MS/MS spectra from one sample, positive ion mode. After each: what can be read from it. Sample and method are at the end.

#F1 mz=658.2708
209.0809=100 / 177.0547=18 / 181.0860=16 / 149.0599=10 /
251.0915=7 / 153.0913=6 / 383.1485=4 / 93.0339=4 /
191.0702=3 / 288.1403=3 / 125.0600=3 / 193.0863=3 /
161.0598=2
Likely formula C30H40O15 ([M+NH4]+, ion C30H44NO15+). Estimated probability 0.99. RT 4.7 min.
Peaks: 93.0339 = C6H5O+; 149.0599 = C9H9O2+; 153.0913 = C9H13O2+; 177.0547 = C10H9O3+; 181.0860 = C10H13O3+; 209.0809 = C11H13O4+; 251.0915 = C13H15O5+

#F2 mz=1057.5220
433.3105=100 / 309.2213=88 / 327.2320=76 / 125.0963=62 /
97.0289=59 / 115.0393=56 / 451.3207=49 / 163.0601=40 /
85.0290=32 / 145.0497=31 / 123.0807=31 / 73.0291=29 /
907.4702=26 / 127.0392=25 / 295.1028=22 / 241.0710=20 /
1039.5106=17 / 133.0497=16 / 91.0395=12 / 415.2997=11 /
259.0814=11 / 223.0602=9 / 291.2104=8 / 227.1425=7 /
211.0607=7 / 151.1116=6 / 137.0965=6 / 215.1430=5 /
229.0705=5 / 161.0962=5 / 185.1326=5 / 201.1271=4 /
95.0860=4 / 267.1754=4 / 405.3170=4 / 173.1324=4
Ion formula C52H81O22+; adduct and structure open. Estimated probability 0.98. RT 4.8 min.
Peaks: 73.0291 = C3H5O2+; 85.0290 = C4H5O2+; 91.0395 = C3H7O3+; 95.0860 = C7H11+; 97.0289 = C5H5O2+; 115.0393 = C5H7O3+; 123.0807 = C8H11O+; 125.0963 = C8H13O+; 127.0392 = C6H7O3+; 133.0497 = C5H9O4+; 137.0965 = C9H13O+; 145.0497 = C6H9O4+; 151.1116 = C10H15O+; 161.0962 = C11H13O+; 163.0601 = C6H11O5+; 173.1324 = C13H17+; 185.1326 = C14H17+; 201.1271 = C14H17O+; 211.0607 = C10H11O5+; 215.1430 = C15H19O+; 223.0602 = C11H11O5+; 227.1425 = C16H19O+; 229.0705 = C10H13O6+; 241.0710 = C11H13O6+; 259.0814 = C11H15O7+; 267.1754 = C19H23O+; 291.2104 = C22H27+; 295.1028 = C11H19O9+; 309.2213 = C22H29O+; 327.2320 = C22H31O2+; 405.3170 = C29H41O+; 415.2997 = C30H39O+; 433.3105 = C30H41O2+; 451.3207 = C30H43O3+; 907.4702 = C47H71O17+; 1039.5106 = C52H79O21+ (loss of H2O)

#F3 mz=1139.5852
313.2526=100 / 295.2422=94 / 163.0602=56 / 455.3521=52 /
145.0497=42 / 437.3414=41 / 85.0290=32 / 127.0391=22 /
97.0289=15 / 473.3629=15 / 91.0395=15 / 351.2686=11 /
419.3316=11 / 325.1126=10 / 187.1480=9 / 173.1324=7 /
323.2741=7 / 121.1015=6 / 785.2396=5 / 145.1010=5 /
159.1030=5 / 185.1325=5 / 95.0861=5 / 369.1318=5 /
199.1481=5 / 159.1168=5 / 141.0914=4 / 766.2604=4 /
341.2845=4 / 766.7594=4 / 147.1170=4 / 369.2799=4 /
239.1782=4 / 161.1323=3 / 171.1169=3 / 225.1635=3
Ion formula C54H91O25+; adduct and structure open. Class: Steroids and steroid derivatives. Estimated probability 0.99. RT 4.9 min.
Peaks: 85.0290 = C4H5O2+; 91.0395 = C3H7O3+; 95.0861 = C7H11+; 97.0289 = C5H5O2+; 121.1015 = C9H13+; 127.0391 = C6H7O3+; 141.0914 = C8H13O2+; 145.0497 = C6H9O4+; 145.1010 = C11H13+; 159.1168 = C12H15+; 163.0602 = C6H11O5+; 173.1324 = C13H17+; 185.1325 = C14H17+; 187.1480 = C14H19+; 199.1481 = C15H19+; 295.2422 = C22H31+; 313.2526 = C22H33O+; 323.2741 = C24H35+; 325.1126 = C12H21O10+; 341.2845 = C24H37O+; 351.2686 = C25H35O+; 419.3316 = C30H43O+; 437.3414 = C30H45O2+; 455.3521 = C30H47O3+; 473.3629 = C30H49O4+

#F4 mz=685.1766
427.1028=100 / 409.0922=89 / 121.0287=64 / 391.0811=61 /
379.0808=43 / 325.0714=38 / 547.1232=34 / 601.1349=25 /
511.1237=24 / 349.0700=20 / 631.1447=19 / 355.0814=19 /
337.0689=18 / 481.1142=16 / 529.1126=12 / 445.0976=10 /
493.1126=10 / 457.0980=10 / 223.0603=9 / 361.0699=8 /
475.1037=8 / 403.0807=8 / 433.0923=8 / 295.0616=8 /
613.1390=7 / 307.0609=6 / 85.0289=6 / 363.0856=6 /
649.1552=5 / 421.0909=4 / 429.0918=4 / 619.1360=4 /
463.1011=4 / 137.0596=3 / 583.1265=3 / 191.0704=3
Likely formula C33H32O16 ([M+H]+, ion C33H33O16+). Class: Flavonoids. Estimated probability 1.00. RT 4.9 min.
Peaks: 85.0289 = C4H5O2+; 121.0287 = C7H5O2+; 223.0603 = C11H11O5+; 307.0609 = C18H11O5+; 325.0714 = C18H13O6+; 349.0700 = C20H13O6+; 355.0814 = C19H15O7+; 361.0699 = C21H13O6+; 363.0856 = C21H15O6+; 379.0808 = C21H15O7+; 391.0811 = C22H15O7+; 403.0807 = C23H15O7+; 409.0922 = C22H17O8+; 421.0909 = C23H17O8+; 427.1028 = C22H19O9+; 433.0923 = C24H17O8+; 445.0976 = C18H21O13+; 457.0980 = C19H21O13+; 475.1037 = C26H19O9+; 481.1142 = C25H21O10+; 493.1126 = C26H21O10+; 511.1237 = C26H23O11+; 547.1232 = C29H23O11+; 601.1349 = C32H25O12+ (loss of CH8O4); 631.1447 = C33H27O13+ (loss of 3 H2O); 649.1552 = C33H29O14+ (loss of 2 H2O)

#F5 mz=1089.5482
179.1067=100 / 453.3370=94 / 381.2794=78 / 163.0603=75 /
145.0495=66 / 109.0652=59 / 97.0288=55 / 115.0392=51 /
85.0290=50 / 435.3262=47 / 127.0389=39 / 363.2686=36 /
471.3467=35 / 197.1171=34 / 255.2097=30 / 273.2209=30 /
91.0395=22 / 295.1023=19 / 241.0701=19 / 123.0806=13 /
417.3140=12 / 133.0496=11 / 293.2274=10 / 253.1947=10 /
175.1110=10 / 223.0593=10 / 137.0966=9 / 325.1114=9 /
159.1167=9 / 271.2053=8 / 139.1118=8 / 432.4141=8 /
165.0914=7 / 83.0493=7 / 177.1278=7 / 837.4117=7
Ion formula C53H85O23+; adduct and structure open. Estimated probability 0.98. RT 4.9 min.
Peaks: 83.0493 = C5H7O+; 85.0290 = C4H5O2+; 91.0395 = C3H7O3+; 97.0288 = C5H5O2+; 109.0652 = C7H9O+; 115.0392 = C5H7O3+; 123.0806 = C8H11O+; 127.0389 = C6H7O3+; 133.0496 = C5H9O4+; 137.0966 = C9H13O+; 139.1118 = C9H15O+; 145.0495 = C6H9O4+; 159.1167 = C12H15+; 163.0603 = C6H11O5+; 165.0914 = C10H13O2+; 175.1110 = C12H15O+; 177.1278 = C12H17O+; 179.1067 = C11H15O2+; 197.1171 = C11H17O3+; 241.0701 = C11H13O6+; 253.1947 = C19H25+; 271.2053 = C19H27O+; 273.2209 = C19H29O+; 293.2274 = C22H29+; 295.1023 = C11H19O9+; 363.2686 = C26H35O+; 381.2794 = C26H37O2+; 435.3262 = C30H43O2+; 453.3370 = C30H45O3+; 471.3467 = C30H47O4+; 837.4117 = C39H65O19+

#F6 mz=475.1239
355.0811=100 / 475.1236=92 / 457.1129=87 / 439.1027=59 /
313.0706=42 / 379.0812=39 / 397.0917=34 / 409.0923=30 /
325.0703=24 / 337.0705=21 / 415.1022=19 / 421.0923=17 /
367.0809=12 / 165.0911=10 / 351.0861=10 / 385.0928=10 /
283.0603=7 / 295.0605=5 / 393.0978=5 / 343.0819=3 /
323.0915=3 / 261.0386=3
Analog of 2'-Hydroxygenistein 8-C-glucoside (O=c1c(-c2ccc(O)cc2O)coc2c(C3OC(CO)C(O)C(O)C3O)c(O)cc(O)c12); mass difference +26.0157, +C2H2. (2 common, 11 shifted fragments) Ion C23H23O11+, neutral C23H22O11. The formula is firmer than the structure. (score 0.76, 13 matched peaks). RT 5.0 min.
Peaks: 313.0706 = C17H13O6+; 325.0703 = C18H13O6+; 337.0705 = C19H13O6+; 355.0811 = C19H15O7+; 367.0809 = C20H15O7+; 379.0812 = C21H15O7+ (loss of C2H8O4); 385.0928 = C20H17O8+ (loss of C3H6O3); 393.0978 = C22H17O7+ (loss of CH6O4); 397.0917 = C21H17O8+ (loss of C2H6O3); 409.0923 = C22H17O8+ (loss of CH6O3); 415.1022 = C21H19O9+ (loss of C2H4O2); 421.0923 = C23H17O8+ (loss of 3 H2O); 439.1027 = C23H19O9+ (loss of 2 H2O); 457.1129 = C23H21O10+ (loss of H2O); 475.1236 = precursor

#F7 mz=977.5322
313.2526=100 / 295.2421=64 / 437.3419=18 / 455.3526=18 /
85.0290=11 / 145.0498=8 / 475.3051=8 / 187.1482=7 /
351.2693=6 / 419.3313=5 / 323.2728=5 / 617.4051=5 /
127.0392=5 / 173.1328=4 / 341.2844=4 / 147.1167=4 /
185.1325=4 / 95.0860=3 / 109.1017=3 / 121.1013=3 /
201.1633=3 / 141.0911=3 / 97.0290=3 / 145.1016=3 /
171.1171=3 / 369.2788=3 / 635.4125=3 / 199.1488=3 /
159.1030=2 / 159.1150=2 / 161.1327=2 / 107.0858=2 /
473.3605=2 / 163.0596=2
Ion formula C48H81O20+; adduct and structure open. Estimated probability 1.00. RT 5.0 min.
Peaks: 85.0290 = C4H5O2+; 127.0392 = C6H7O3+; 145.0498 = C6H9O4+; 173.1328 = C13H17+; 187.1482 = C14H19+; 295.2421 = C22H31+; 313.2526 = C22H33O+; 323.2728 = C24H35+; 351.2693 = C25H35O+; 419.3313 = C30H43O+; 437.3419 = C30H45O2+; 455.3526 = C30H47O3+; 475.3051 = C28H43O6+; 617.4051 = C36H57O8+

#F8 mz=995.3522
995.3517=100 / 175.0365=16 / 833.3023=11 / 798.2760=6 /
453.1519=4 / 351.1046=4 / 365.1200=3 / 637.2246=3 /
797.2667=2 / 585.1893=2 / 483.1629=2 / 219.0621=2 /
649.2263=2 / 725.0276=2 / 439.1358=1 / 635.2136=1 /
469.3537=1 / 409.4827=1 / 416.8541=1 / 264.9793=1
Likely formula C48H60O21 ([M+Na]+, ion C48H60NaO21+). Class: Lignan glycosides. Estimated probability 0.93. RT 5.1 min.
Peaks: 175.0365 = C8H8NaO3+; 219.0621 = C10H12NaO4+; 351.1046 = C15H20NaO8+; 365.1200 = C16H22NaO8+; 439.1358 = C22H24NaO8+; 453.1519 = C23H26NaO8+; 469.3537 = C27H49O6+; 483.1629 = C24H28NaO9+; 585.1893 = C19H37O20+; 635.2136 = C34H35O12+; 637.2246 = C32H38NaO12+; 797.2667 = C40H45O17+; 798.2760 = C40H46O17+•; 995.3517 = precursor
Candidates for C48H60O21 [M+Na]+, with the chance of each: COc1cc(C(O)C(CO)Oc2c(OC)cc(C3OCC4C(c5cc(OC)c(OC(CO)C(O)c6ccc(OC7OC(CO)C(O)C(O)C7O)c(OC)c6)c(OC)c5)OCC34)cc2OC)ccc1O (in silico) 0.08; COc1cc(C(O)C(CO)Oc2c(OC)cc(C3CC4OC(c5cc(OC)c(OC(CO)C(O)c6ccc(OC7OC(CO)C(O)C(O)C7O)c(OC)c6)c(OC)c5)CC4O3)cc2OC)ccc1O (in silico) 0.06; not listed 0.86

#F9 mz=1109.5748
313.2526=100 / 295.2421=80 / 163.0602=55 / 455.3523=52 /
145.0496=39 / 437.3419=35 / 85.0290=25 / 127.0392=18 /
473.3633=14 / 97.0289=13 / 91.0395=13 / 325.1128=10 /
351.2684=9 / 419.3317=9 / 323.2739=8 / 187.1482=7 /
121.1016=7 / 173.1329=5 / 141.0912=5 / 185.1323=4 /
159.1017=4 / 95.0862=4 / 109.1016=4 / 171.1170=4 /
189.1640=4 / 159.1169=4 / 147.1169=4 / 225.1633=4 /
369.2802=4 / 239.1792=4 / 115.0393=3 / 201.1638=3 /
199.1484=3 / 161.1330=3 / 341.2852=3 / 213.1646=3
Ion formula C53H89O24+; adduct and structure open. Estimated probability 1.00. RT 5.1 min.
Peaks: 85.0290 = C4H5O2+; 91.0395 = C3H7O3+; 95.0862 = C7H11+; 97.0289 = C5H5O2+; 109.1016 = C8H13+; 121.1016 = C9H13+; 127.0392 = C6H7O3+; 141.0912 = C8H13O2+; 145.0496 = C6H9O4+; 159.1017 = C8H15O3+; 163.0602 = C6H11O5+; 173.1329 = C13H17+; 185.1323 = C14H17+; 187.1482 = C14H19+; 295.2421 = C22H31+; 313.2526 = C22H33O+; 323.2739 = C24H35+; 325.1128 = C12H21O10+; 351.2684 = C25H35O+; 419.3317 = C30H43O+; 437.3419 = C30H45O2+; 455.3523 = C30H47O3+; 473.3633 = C30H49O4+

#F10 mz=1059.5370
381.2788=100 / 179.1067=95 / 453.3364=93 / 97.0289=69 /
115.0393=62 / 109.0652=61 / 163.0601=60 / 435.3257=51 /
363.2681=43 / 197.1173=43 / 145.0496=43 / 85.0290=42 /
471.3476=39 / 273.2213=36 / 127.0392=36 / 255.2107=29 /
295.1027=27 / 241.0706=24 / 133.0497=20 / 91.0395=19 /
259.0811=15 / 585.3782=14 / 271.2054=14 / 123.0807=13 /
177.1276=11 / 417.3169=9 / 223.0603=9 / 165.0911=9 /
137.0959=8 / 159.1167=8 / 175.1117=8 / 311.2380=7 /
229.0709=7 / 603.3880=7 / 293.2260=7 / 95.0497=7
Ion formula C52H83O22+; adduct and structure open. Class: Prenol lipids. Estimated probability 0.99. RT 5.2 min.
Peaks: 85.0290 = C4H5O2+; 91.0395 = C3H7O3+; 95.0497 = C6H7O+; 97.0289 = C5H5O2+; 109.0652 = C7H9O+; 115.0393 = C5H7O3+; 123.0807 = C8H11O+; 127.0392 = C6H7O3+; 133.0497 = C5H9O4+; 137.0959 = C9H13O+; 145.0496 = C6H9O4+; 159.1167 = C12H15+; 163.0601 = C6H11O5+; 165.0911 = C10H13O2+; 175.1117 = C12H15O+; 177.1276 = C12H17O+; 179.1067 = C11H15O2+; 197.1173 = C11H17O3+; 223.0603 = C11H11O5+; 229.0709 = C10H13O6+; 241.0706 = C11H13O6+; 255.2107 = C19H27+; 259.0811 = C11H15O7+; 271.2054 = C19H27O+; 273.2213 = C19H29O+; 293.2260 = C22H29+; 295.1027 = C11H19O9+; 311.2380 = C22H31O+; 363.2681 = C26H35O+; 381.2788 = C26H37O2+; 417.3169 = C30H41O+; 435.3257 = C30H43O2+; 453.3364 = C30H45O3+; 471.3476 = C30H47O4+; 585.3782 = C35H53O7+; 603.3880 = C35H55O8+

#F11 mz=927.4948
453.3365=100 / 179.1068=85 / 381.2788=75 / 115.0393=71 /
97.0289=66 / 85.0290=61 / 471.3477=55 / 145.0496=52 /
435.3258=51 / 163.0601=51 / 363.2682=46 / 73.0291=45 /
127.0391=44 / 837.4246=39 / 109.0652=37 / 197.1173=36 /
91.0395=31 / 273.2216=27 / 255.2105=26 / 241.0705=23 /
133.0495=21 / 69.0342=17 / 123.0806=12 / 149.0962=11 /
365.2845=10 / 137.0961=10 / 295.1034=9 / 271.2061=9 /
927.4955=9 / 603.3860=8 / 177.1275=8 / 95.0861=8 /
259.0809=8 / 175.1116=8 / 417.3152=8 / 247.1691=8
Ion formula C47H75O18+; adduct and structure open. Estimated probability 0.92. RT 5.2 min.
Peaks: 69.0342 = C4H5O+; 73.0291 = C3H5O2+; 85.0290 = C4H5O2+; 91.0395 = C3H7O3+; 95.0861 = C7H11+; 97.0289 = C5H5O2+; 109.0652 = C7H9O+; 115.0393 = C5H7O3+; 123.0806 = C8H11O+; 127.0391 = C6H7O3+; 133.0495 = C5H9O4+; 137.0961 = C9H13O+; 145.0496 = C6H9O4+; 149.0962 = C10H13O+; 163.0601 = C6H11O5+; 175.1116 = C12H15O+; 177.1275 = C12H17O+; 179.1068 = C11H15O2+; 197.1173 = C11H17O3+; 241.0705 = C11H13O6+; 247.1691 = C16H23O2+; 255.2105 = C19H27+; 259.0809 = C11H15O7+; 271.2061 = C19H27O+; 273.2216 = C19H29O+; 295.1034 = C11H19O9+; 363.2682 = C26H35O+; 365.2845 = C26H37O+; 381.2788 = C26H37O2+; 417.3152 = C30H41O+; 435.3258 = C30H43O2+; 453.3365 = C30H45O3+; 471.3477 = C30H47O4+; 837.4246 = C43H65O16+ (loss of C4H10O2); 927.4955 = precursor

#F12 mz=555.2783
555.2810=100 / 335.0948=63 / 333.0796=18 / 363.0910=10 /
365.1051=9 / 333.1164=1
Likely formula C26H44O11 ([M+Na]+, ion C26H44NaO11+). Estimated probability 0.97. RT 5.2 min.
Peaks: 333.0796 = C11H18NaO10+; 335.0948 = C11H20NaO10+; 363.0910 = C12H20NaO11+; 365.1051 = C12H22NaO11+; 555.2810 = precursor

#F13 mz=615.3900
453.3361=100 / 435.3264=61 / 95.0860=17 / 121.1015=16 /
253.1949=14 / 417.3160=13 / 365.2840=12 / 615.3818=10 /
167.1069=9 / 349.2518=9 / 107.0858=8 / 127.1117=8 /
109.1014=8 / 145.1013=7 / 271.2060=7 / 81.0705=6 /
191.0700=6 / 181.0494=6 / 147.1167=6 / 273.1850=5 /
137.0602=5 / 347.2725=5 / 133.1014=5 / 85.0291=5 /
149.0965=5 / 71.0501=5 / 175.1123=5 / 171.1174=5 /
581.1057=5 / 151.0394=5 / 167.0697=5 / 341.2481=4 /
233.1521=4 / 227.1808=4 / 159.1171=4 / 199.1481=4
Ion formula C36H55O8+; adduct and structure open. Estimated probability 0.93. RT 5.3 min.
Peaks: 71.0501 = C4H7O+; 81.0705 = C6H9+; 85.0291 = C4H5O2+; 95.0860 = C7H11+; 107.0858 = C8H11+; 109.1014 = C8H13+; 121.1015 = C9H13+; 127.1117 = C8H15O+; 133.1014 = C10H13+; 137.0602 = C8H9O2+; 145.1013 = C11H13+; 147.1167 = C11H15+; 149.0965 = C10H13O+; 151.0394 = C8H7O3+; 159.1171 = C12H15+; 167.0697 = C9H11O3+; 167.1069 = C10H15O2+; 171.1174 = C13H15+; 175.1123 = C12H15O+; 181.0494 = C9H9O4+; 191.0700 = C11H11O3+; 199.1481 = C15H19+; 253.1949 = C19H25+; 271.2060 = C19H27O+; 273.1850 = C18H25O2+; 341.2481 = C23H33O2+; 347.2725 = C26H35+; 349.2518 = C25H33O+; 365.2840 = C26H37O+; 417.3160 = C30H41O+; 435.3264 = C30H43O2+; 453.3361 = C30H45O3+

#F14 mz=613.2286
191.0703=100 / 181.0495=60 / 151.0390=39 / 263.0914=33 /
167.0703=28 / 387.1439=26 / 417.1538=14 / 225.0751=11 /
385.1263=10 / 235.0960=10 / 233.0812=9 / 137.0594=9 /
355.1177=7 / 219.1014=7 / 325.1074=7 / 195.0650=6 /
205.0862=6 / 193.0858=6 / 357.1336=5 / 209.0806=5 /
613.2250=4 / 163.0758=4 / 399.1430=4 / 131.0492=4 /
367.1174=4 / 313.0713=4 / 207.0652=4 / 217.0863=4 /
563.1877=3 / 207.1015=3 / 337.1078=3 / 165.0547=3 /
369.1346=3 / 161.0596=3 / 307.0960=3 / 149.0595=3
Likely formula C32H36O12 ([M+H]+, ion C32H37O12+). Class: Furanoid lignans. Estimated probability 0.91. RT 5.3 min.
Peaks: 137.0594 = C8H9O2+; 151.0390 = C8H7O3+; 163.0758 = C10H11O2+; 167.0703 = C9H11O3+; 181.0495 = C9H9O4+; 191.0703 = C11H11O3+; 193.0858 = C11H13O3+; 195.0650 = C10H11O4+; 205.0862 = C12H13O3+; 209.0806 = C11H13O4+; 219.1014 = C13H15O3+; 225.0751 = C11H13O5+; 233.0812 = C13H13O4+; 235.0960 = C13H15O4+; 263.0914 = C14H15O5+; 325.1074 = C19H17O5+; 355.1177 = C20H19O6+; 357.1336 = C20H21O6+; 387.1439 = C21H23O7+; 399.1430 = C22H23O7+; 417.1538 = C22H25O8+; 613.2250 = precursor

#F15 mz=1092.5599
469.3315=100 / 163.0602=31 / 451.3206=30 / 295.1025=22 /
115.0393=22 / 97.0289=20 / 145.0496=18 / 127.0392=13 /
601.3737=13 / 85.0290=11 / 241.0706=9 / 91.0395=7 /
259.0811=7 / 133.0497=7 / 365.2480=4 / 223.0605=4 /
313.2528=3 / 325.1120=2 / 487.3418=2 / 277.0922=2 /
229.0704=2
Likely formula C52H82O23 ([M+NH4]+, ion C52H86NO23+). Class: Prenol lipids. Estimated probability 0.96. RT 5.3 min.
Peaks: 85.0290 = C4H5O2+; 91.0395 = C3H7O3+; 97.0289 = C5H5O2+; 115.0393 = C5H7O3+; 127.0392 = C6H7O3+; 133.0497 = C5H9O4+; 145.0496 = C6H9O4+; 163.0602 = C6H11O5+; 241.0706 = C11H13O6+; 259.0811 = C11H15O7+; 295.1025 = C11H19O9+; 451.3206 = C30H43O3+; 469.3315 = C30H45O4+; 601.3737 = C35H53O8+
Candidates for C52H82O23 [M+NH4]+, with the chance of each: CC1(C=O)CCC23C(=O)OC4(CCC5C6(C)CCC(OC7OCC(OC8OC(CO)C(O)C(O)C8OC8OCC(O)C(O)C8O)C(O)C7OC7OC(CO)C(O)C(O)C7O)C(C)(C)C6CCC5(C)C4(C)CC2O)C3C1 0.21; not listed 0.79

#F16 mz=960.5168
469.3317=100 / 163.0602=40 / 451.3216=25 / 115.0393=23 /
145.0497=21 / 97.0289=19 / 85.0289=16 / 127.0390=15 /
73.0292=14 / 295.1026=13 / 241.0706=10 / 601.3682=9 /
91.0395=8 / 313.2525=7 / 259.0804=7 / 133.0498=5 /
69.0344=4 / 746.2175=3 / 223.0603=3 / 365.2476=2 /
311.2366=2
Likely formula C47H74O19 ([M+NH4]+, ion C47H78NO19+). Estimated probability 0.97. RT 5.3 min.
Peaks: 73.0292 = C3H5O2+; 85.0289 = C4H5O2+; 91.0395 = C3H7O3+; 97.0289 = C5H5O2+; 115.0393 = C5H7O3+; 127.0390 = C6H7O3+; 133.0498 = C5H9O4+; 145.0497 = C6H9O4+; 163.0602 = C6H11O5+; 241.0706 = C11H13O6+; 295.1026 = C11H19O9+; 313.2525 = C22H33O+; 451.3216 = C30H43O3+; 469.3317 = C30H45O4+

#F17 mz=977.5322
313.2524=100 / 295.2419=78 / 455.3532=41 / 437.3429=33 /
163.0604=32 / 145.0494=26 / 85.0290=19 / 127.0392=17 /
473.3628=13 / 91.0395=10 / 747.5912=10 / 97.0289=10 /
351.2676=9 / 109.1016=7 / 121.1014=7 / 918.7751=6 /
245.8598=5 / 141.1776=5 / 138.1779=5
Ion formula C48H81O20+; adduct and structure open. Class: Steroids and steroid derivatives. Estimated probability 1.00. RT 5.3 min.
Peaks: 85.0290 = C4H5O2+; 91.0395 = C3H7O3+; 97.0289 = C5H5O2+; 109.1016 = C8H13+; 121.1014 = C9H13+; 127.0392 = C6H7O3+; 145.0494 = C6H9O4+; 163.0604 = C6H11O5+; 295.2419 = C22H31+; 313.2524 = C22H33O+; 351.2676 = C25H35O+; 437.3429 = C30H45O2+; 455.3532 = C30H47O3+; 473.3628 = C30H49O4+

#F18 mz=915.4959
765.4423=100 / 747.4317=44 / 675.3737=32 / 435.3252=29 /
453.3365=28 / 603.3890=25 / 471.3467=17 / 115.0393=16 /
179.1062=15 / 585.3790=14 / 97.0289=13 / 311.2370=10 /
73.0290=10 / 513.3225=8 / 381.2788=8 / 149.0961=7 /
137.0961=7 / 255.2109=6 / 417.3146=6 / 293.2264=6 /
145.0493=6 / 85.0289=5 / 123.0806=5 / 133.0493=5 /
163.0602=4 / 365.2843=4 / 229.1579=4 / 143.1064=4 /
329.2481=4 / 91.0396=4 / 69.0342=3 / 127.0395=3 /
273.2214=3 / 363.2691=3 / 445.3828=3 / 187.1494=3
Ion formula C46H75O18+; adduct and structure open. Estimated probability 0.94. RT 5.4 min.
Peaks: 73.0290 = C3H5O2+; 85.0289 = C4H5O2+; 97.0289 = C5H5O2+; 115.0393 = C5H7O3+; 123.0806 = C8H11O+; 133.0493 = C5H9O4+; 137.0961 = C9H13O+; 145.0493 = C6H9O4+; 149.0961 = C10H13O+; 163.0602 = C6H11O5+; 179.1062 = C11H15O2+; 255.2109 = C19H27+; 293.2264 = C22H29+; 311.2370 = C22H31O+; 365.2843 = C26H37O+; 381.2788 = C26H37O2+; 417.3146 = C30H41O+; 435.3252 = C30H43O2+; 453.3365 = C30H45O3+; 471.3467 = C30H47O4+; 513.3225 = C31H45O6+; 585.3790 = C35H53O7+; 603.3890 = C35H55O8+; 675.3737 = C37H55O11+; 747.4317 = C41H63O12+; 765.4423 = C41H65O13+

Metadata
Organism: Ratibida pinnata
MS platform: Orbitrap Fusion
Material: leaf
Setting: botanical garden, adult live plants
Dataset: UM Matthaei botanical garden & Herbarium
